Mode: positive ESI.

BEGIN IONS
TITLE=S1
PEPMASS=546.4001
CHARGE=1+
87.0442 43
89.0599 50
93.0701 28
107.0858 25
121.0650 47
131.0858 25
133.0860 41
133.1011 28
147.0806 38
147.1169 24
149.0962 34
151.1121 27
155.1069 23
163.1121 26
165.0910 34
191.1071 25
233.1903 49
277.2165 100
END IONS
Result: Tentative composition C29H56NO8+. (p = 0.55). RT 628 s.
Assigned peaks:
277.2165 C18H29O2+
233.1903 C16H25O+
191.1071 C12H15O2+
165.0910 C10H13O2+
163.1121 C11H15O+
155.1069 C9H15O2+
151.1121 C10H15O+
149.0962 C10H13O+
147.1169 C11H15+
147.0806 C10H11O+
133.1011 C10H13+
131.0858 C10H11+
121.0650 C8H9O+
107.0858 C8H11+
93.0701 C7H9+
87.0442 C4H7O2+

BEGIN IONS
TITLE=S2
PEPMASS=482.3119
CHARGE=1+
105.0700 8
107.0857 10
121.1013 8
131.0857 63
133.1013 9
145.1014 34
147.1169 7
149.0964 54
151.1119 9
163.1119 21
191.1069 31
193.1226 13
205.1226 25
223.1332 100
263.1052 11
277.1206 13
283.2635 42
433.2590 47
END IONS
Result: Likely formula C26H40O7 ([M+NH4]+, ion C26H44NO7+). Likely class: Fatty Acyls. (p = 0.98). RT 627 s.
Assigned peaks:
433.2590 C25H37O6+ (loss of CH7NO)
283.2635 C18H35O2+ (loss of C8H9NO5)
223.1332 C13H19O3+
205.1226 C13H17O2+
193.1226 C12H17O2+
191.1069 C12H15O2+
163.1119 C11H15O+
151.1119 C10H15O+
149.0964 C10H13O+
147.1169 C11H15+
145.1014 C11H13+
133.1013 C10H13+
131.0857 C10H11+
121.1013 C9H13+
107.0857 C8H11+
105.0700 C8H9+

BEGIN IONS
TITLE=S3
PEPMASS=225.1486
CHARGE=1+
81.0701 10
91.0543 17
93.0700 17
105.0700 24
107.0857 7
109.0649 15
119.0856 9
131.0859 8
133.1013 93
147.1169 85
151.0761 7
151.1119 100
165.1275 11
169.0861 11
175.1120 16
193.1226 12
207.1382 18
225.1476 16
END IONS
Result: The ion is C13H21O3+. (p = 1.00). RT 625 s.
Assigned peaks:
225.1476 C13H21O3+ precursor
207.1382 C13H19O2+ (loss of H2O)
193.1226 C12H17O2+ (loss of CH4O)
175.1120 C12H15O+ (loss of CH6O2)
169.0861 C9H13O3+ (loss of C4H8)
165.1275 C11H17O+ (loss of C2H4O2)
151.1119 C10H15O+ (loss of C3H6O2)
151.0761 C9H11O2+ (loss of C4H10O)
147.1169 C11H15+ (loss of C2H6O3)
133.1013 C10H13+ (loss of C3H8O3)
131.0859 C10H11+ (loss of C3H10O3)
119.0856 C9H11+ (loss of C4H10O3)
109.0649 C7H9O+ (loss of C6H12O2)
107.0857 C8H11+ (loss of C5H10O3)
105.0700 C8H9+ (loss of C5H12O3)
93.0700 C7H9+ (loss of C6H12O3)
91.0543 C7H7+ (loss of C6H14O3)
81.0701 C6H9+ (loss of C7H12O3)

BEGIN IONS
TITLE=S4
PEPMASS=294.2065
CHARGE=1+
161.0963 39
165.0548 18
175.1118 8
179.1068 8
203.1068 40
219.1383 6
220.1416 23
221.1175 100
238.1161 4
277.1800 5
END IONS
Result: The ion is C17H28NO3+. (p = 1.00). RT 624 s.
Assigned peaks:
277.1800 C17H25O3+ (loss of NH3)
221.1175 C13H17O3+ (loss of C4H11N)
219.1383 C14H19O2+ (loss of C3H9NO)
179.1068 C11H15O2+ (loss of C6H13NO)
175.1118 C12H15O+ (loss of C5H13NO2)
165.0548 C9H9O3+ (loss of C8H19N)
161.0963 C11H13O+ (loss of C6H15NO2)

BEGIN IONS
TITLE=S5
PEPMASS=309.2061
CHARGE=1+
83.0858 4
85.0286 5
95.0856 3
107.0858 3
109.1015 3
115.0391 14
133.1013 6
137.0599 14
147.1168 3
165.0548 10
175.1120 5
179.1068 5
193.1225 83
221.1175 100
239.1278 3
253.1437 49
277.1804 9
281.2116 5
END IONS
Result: Likely formula C18H28O4 ([M+H]+, ion C18H29O4+). (p = 0.95). RT 630 s.
Assigned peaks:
281.2116 C17H29O3+ (loss of CO)
277.1804 C17H25O3+ (loss of CH4O)
253.1437 C14H21O4+ (loss of C4H8)
221.1175 C13H17O3+ (loss of C5H12O)
193.1225 C12H17O2+ (loss of C6H12O2)
179.1068 C11H15O2+ (loss of C7H14O2)
175.1120 C12H15O+ (loss of C6H14O3)
165.0548 C9H9O3+ (loss of C9H20O)
137.0599 C8H9O2+ (loss of C10H20O2)
133.1013 C10H13+ (loss of C8H16O4)
115.0391 C5H7O3+ (loss of C13H22O)
85.0286 C4H5O2+
83.0858 C6H11+

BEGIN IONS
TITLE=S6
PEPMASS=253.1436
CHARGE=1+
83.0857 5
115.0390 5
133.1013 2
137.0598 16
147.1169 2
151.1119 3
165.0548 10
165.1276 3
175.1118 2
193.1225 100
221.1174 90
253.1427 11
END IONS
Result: The ion is C14H21O4+. (p = 1.00). RT 629 s.
Assigned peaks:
253.1427 C14H21O4+ precursor
221.1174 C13H17O3+ (loss of CH4O)
193.1225 C12H17O2+ (loss of C2H4O2)
165.0548 C9H9O3+ (loss of C5H12O)
137.0598 C8H9O2+ (loss of C6H12O2)
115.0390 C5H7O3+ (loss of C9H14O)
83.0857 C6H11+ (loss of C8H10O4)

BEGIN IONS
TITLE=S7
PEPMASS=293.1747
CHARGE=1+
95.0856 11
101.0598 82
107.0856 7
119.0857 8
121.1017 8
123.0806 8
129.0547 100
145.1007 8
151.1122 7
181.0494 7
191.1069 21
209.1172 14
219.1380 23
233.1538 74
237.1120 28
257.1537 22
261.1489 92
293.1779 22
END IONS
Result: The ion is C17H25O4+. (p = 1.00). RT 634 s.
Assigned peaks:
293.1779 C17H25O4+ precursor
261.1489 C16H21O3+ (loss of CH4O)
257.1537 C17H21O2+ (loss of 2 H2O)
237.1120 C13H17O4+ (loss of C4H8)
233.1538 C15H21O2+ (loss of C2H4O2)
219.1380 C14H19O2+ (loss of C3H6O2)
209.1172 C12H17O3+ (loss of C5H8O)
191.1069 C12H15O2+ (loss of C5H10O2)
181.0494 C9H9O4+ (loss of C8H16)
151.1122 C10H15O+ (loss of C7H10O3)
145.1007 C11H13+ (loss of C6H12O4)
129.0547 C6H9O3+ (loss of C11H16O)
123.0806 C8H11O+ (loss of C9H14O3)
121.1017 C9H13+ (loss of C8H12O4)
119.0857 C9H11+ (loss of C8H14O4)
107.0856 C8H11+ (loss of C9H14O4)
101.0598 C5H9O2+ (loss of C12H16O2)
95.0856 C7H11+ (loss of C10H14O4)

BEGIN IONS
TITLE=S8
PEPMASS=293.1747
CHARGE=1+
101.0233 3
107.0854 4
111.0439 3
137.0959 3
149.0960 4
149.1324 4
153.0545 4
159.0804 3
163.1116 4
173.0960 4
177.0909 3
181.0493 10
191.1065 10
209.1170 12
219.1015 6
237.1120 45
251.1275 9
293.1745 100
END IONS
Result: Likely formula C17H24O4 ([M+H]+, ion C17H25O4+). (p = 0.78). RT 621 s.
Assigned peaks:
293.1745 C17H25O4+ precursor
251.1275 C14H19O4+ (loss of C3H6)
237.1120 C13H17O4+ (loss of C4H8)
219.1015 C13H15O3+ (loss of C4H10O)
209.1170 C12H17O3+ (loss of C5H8O)
191.1065 C12H15O2+ (loss of C5H10O2)
181.0493 C9H9O4+ (loss of C8H16)
177.0909 C11H13O2+ (loss of C6H12O2)
173.0960 C12H13O+ (loss of C5H12O3)
163.1116 C11H15O+ (loss of C6H10O3)
159.0804 C11H11O+ (loss of C6H14O3)
153.0545 C8H9O3+ (loss of C9H16O)
149.1324 C11H17+ (loss of C6H8O4)
149.0960 C10H13O+ (loss of C7H12O3)
137.0959 C9H13O+ (loss of C8H12O3)
111.0439 C6H7O2+ (loss of C11H18O2)
107.0854 C8H11+ (loss of C9H14O4)
101.0233 C4H5O3+ (loss of C13H20O)

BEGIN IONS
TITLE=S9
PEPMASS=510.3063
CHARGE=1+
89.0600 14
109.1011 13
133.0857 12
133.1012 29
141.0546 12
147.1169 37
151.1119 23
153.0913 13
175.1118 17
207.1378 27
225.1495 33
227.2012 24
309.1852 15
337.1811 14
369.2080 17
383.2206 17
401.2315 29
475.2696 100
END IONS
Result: Likely formula C27H40O8 ([M+NH4]+, ion C27H44NO8+). (p = 0.95). RT 646 s.
Assigned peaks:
475.2696 C27H39O7+ (loss of H2O + NH3)
401.2315 C24H33O5+ (loss of C3H11NO3)
227.2012 C14H27O2+
225.1495 C13H21O3+
207.1378 C13H19O2+
175.1118 C12H15O+
153.0913 C9H13O2+
151.1119 C10H15O+
147.1169 C11H15+
141.0546 C7H9O3+
133.1012 C10H13+
109.1011 C8H13+

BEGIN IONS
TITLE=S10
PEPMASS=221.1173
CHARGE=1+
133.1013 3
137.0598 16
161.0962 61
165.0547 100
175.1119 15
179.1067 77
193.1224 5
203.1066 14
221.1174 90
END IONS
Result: The ion is C13H17O3+. (p = 1.00). RT 617 s.
Assigned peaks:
221.1174 C13H17O3+ precursor
203.1066 C13H15O2+ (loss of H2O)
193.1224 C12H17O2+ (loss of CO)
179.1067 C11H15O2+ (loss of C2H2O)
175.1119 C12H15O+ (loss of CH2O2)
165.0547 C9H9O3+ (loss of C4H8)
161.0962 C11H13O+ (loss of C2H4O2)
137.0598 C8H9O2+ (loss of C5H8O)

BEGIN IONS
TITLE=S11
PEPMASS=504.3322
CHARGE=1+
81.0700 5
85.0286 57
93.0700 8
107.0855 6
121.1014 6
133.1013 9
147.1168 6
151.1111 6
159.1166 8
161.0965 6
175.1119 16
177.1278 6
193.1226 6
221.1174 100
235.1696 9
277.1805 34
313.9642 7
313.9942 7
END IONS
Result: The ion is C29H46NO6+. (p = 0.93). RT 648 s.
Assigned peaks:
277.1805 C17H25O3+
235.1696 C15H23O2+
221.1174 C13H17O3+
193.1226 C12H17O2+
177.1278 C12H17O+
175.1119 C12H15O+
161.0965 C11H13O+
159.1166 C12H15+
151.1111 C10H15O+
147.1168 C11H15+
133.1013 C10H13+
121.1014 C9H13+
107.0855 C8H11+
93.0700 C7H9+
85.0286 C4H5O2+
81.0700 C6H9+

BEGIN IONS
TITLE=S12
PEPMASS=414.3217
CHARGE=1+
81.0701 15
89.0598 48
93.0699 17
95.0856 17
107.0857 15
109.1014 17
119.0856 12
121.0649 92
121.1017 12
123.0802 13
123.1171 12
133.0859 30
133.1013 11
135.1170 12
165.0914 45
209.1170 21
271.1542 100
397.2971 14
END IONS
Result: The ion is C23H44NO5+. (p = 0.99). RT 632 s.
Assigned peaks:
271.1542 C14H23O5+ (loss of C9H21N)
209.1170 C12H17O3+
165.0914 C10H13O2+
135.1170 C10H15+
133.1013 C10H13+
123.1171 C9H15+
123.0802 C8H11O+
121.1017 C9H13+
121.0649 C8H9O+
119.0856 C9H11+
109.1014 C8H13+
107.0857 C8H11+
95.0856 C7H11+
93.0699 C7H9+
81.0701 C6H9+

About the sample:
Source given for the study: Ocean Environmental Samples
Mass spectrometer: Q Exactive
Method: Q Exactive
Setting: ocean, CCE P2107 cruise
Study: 220420 CCEP2107JA EnvMetabOrbi
Tags: Ocean
